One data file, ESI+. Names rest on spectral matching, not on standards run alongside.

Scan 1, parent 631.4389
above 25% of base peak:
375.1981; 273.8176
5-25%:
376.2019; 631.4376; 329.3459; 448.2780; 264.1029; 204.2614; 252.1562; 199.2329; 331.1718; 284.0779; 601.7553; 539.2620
Unassigned. Eluted at 32.0 min.

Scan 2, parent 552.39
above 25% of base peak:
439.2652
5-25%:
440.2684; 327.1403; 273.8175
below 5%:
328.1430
Unassigned. Eluted at 33.4 min.

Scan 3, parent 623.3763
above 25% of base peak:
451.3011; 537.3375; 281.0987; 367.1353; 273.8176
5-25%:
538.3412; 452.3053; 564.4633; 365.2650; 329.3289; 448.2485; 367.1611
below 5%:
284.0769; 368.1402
No annotation. Eluted at 34.8 min.

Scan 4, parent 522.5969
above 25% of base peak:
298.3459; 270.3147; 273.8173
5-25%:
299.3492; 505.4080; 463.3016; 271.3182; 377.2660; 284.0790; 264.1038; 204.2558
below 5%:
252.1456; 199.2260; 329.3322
Unassigned. Eluted at 35.4 min.

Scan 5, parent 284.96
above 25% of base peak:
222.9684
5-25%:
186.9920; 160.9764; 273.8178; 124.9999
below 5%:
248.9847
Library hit: Tris(2-chloroethyl) phosphate; C6H12Cl3O4P; [M+H]+; O=P(OCCCl)(OCCCl)OCCCl. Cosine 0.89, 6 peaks. Eluted at 37.9 min.
Peak formulas, by exact mass: 248.9847 C6H12Cl2O4P+ (loss of HCl)

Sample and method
Source given for the study: Bacteria
Mass spectrometer: LTQ Orbitrap
Study design: Spore-forming bacteria isolated from marine sediments were fermented and their ethyl acetate extracts profiled by LC-HRMS/MS. Molecular networking was used to compare secondary metabolite production between isolation locations and strains, with medium blanks as controls.
Material: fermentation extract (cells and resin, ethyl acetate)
Medium: ISP-2 broth with sea salt
Method: LTQ Orbitrap positive mode
Strain: isolate KP130
Dataset: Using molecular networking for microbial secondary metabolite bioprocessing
